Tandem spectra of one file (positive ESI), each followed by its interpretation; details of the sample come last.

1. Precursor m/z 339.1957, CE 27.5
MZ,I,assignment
55.0551,12,C4H7+
67.0551,13,C5H7+
69.0707,15,C5H9+
79.0550,14,C6H7+
81.0706,15,C6H9+
91.0548,15,C7H7+
93.0705,14,C7H9+
95.0861,12,C7H11+
105.0704,13,C8H9+
107.0859,12,C8H11+
129.0702,12,C10H9+
143.0856,22,C11H11+
159.1171,19,C12H15+
167.0705,56,C9H11O3+
185.1327,51,C14H17+
191.0703,17,C11H11O3+
231.1016,9,C14H15O3+
339.1956,100,C22H27O3+ precursor
Annotation: Composition C22H27O3+; not identified further.

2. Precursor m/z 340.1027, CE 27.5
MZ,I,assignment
85.0290,2,
132.0446,5,C8H6NO+
178.0500,100,C9H8NO3+
179.0339,2,
Annotation: Composition C15H18NO8+; not identified further.

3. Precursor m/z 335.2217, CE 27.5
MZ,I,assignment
55.0552,3,
67.0550,3,
69.0707,2,
79.0549,3,
81.0706,4,C6H9+
83.0862,2,
93.0704,2,
95.0861,3,
97.0655,2,
155.0703,3,
167.0705,5,C9H11O3+
181.0496,100,C9H9O4+
335.2218,23,C20H31O4+ precursor
Annotation: Composition C20H31O4+; not identified further.

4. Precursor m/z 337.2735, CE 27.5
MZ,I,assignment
57.0708,60,C4H9+
67.0551,27,C5H7+
69.0707,34,C5H9+
81.0706,100,C6H9+
83.0863,24,C6H11+
85.0655,60,C5H9O+
93.0705,36,C7H9+
95.0861,78,C7H11+
105.0704,30,C8H9+
107.0861,45,C8H11+
109.1016,49,C8H13+
119.0859,26,C9H11+
121.1015,35,C9H13+
123.1172,48,C9H15+
135.1170,29,C10H15+
301.2528,25,C21H33O+ loss of 2 H2O
319.2632,73,C21H35O2+ loss of H2O
337.2746,28,C21H37O3+ precursor
Annotation: Composition C21H37O3+; not identified further.

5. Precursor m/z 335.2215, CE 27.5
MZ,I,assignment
55.0551,2,
67.0551,4,C5H7+
69.0708,2,
79.0550,3,
81.0707,4,
83.0134,3,
95.0860,3,
137.0594,2,
138.0311,3,
153.0547,4,C8H9O3+
155.0704,2,
166.0265,3,
167.0341,23,C8H7O4+
167.0705,10,C9H11O3+
181.0496,100,C9H9O4+
184.0367,5,
209.0808,2,
335.2217,29,C20H31O4+ precursor
Annotation: Composition C20H31O4+; not identified further.

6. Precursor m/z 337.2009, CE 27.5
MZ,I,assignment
67.0551,6,C5H7+
69.0706,2,
81.0706,5,C6H9+
95.0861,5,C7H11+
124.0158,2,
137.1324,2,
141.0547,15,C7H9O3+
152.0108,3,
153.0546,10,C8H9O3+
167.0340,100,C8H7O4+
170.0210,2,
319.1906,10,C19H27O4+ loss of H2O
Annotation: Composition C19H29O5+; not identified further.

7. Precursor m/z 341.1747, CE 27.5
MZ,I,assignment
67.0551,10,C5H7+
79.0549,9,C6H7+
81.0705,9,C6H9+
91.0548,18,C7H7+
105.0703,20,C8H9+
117.0702,36,C9H9+
119.0857,7,C9H11+
129.0703,9,C10H9+
131.0857,39,C10H11+
153.0546,17,C8H9O3+
157.1015,8,C12H13+
159.1170,100,C12H15+
167.0341,43,C8H7O4+
173.1328,7,C13H17+
183.1170,10,C14H15+
195.0655,15,C10H11O4+
201.1275,20,C14H17O+
341.1745,11,C21H25O4+ precursor
Annotation: Composition C21H25O4+; not identified further.

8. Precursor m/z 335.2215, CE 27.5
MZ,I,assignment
55.0551,2,
69.0706,3,
127.0391,2,
139.0390,9,C7H7O3+
153.0182,100,C7H5O4+
181.0496,4,
335.2216,25,C20H31O4+ precursor
Annotation: Composition C20H31O4+; not identified further.

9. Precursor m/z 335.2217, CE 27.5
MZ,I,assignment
55.0551,2,
67.0551,2,
79.0550,2,
81.0705,3,
155.0706,3,
167.0706,5,C9H11O3+
181.0496,100,C9H9O4+
335.2217,24,C20H31O4+ precursor
Annotation: Composition C20H31O4+; not identified further.

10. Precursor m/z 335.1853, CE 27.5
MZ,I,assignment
57.0707,9,C4H9+
67.0551,25,C5H7+
71.0500,32,C4H7O+
79.0550,17,C6H7+
81.0706,38,C6H9+
91.0549,9,C7H7+
93.0705,17,C7H9+
95.0861,25,C7H11+
107.0862,17,C8H11+
121.1016,10,C9H13+
141.0548,45,C7H9O3+
149.1327,25,C11H17+
153.0183,19,C7H5O4+
167.0341,100,C8H7O4+
177.0549,48,C10H9O3+
177.1276,25,C12H17O+
195.1382,11,C12H19O2+
335.1851,37,C19H27O5+ precursor
Annotation: Composition C19H27O5+; not identified further.

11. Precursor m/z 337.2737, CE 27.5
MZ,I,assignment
57.0708,59,C4H9+
67.0551,29,C5H7+
69.0708,32,C5H9+
81.0706,100,C6H9+
85.0655,52,C5H9O+
93.0704,33,C7H9+
95.0861,79,C7H11+
105.0703,29,C8H9+
107.0860,41,C8H11+
109.1016,49,C8H13+
119.0859,25,C9H11+
121.1015,29,C9H13+
123.1171,43,C9H15+
135.1171,28,C10H15+
137.1326,23,C10H17+
301.2526,25,C21H33O+ loss of 2 H2O
319.2632,72,C21H35O2+ loss of H2O
337.2744,23,C21H37O3+ precursor
Annotation: Composition C21H37O3+; not identified further.

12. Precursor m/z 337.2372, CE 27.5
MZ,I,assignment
55.0552,4,C4H7+
57.0708,6,C4H9+
67.0552,6,C5H7+
69.0707,3,C5H9+
81.0706,6,C6H9+
95.0862,7,C7H11+
109.1016,4,C8H13+
119.0860,3,C9H11+
139.0757,5,C8H11O2+
147.0804,8,C10H11O+
151.0755,15,C9H11O2+
165.0913,7,C10H13O2+
167.0340,4,C8H7O4+
167.0705,49,C9H11O3+
175.0757,9,C11H11O2+
183.0655,21,C9H11O4+
193.0863,10,C11H13O3+
337.2376,100,C20H33O4+ precursor
Annotation: Likely formula C20H32O4 ([M+H]+, ion C20H33O4+). Likely class: Organooxygen compounds.

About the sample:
Species named by the depositors: Syzygium hancei
Acquired on: Q Exactive
Study: Reference metabolome of Syzygium hancei, several tissues, redundant spectra removed
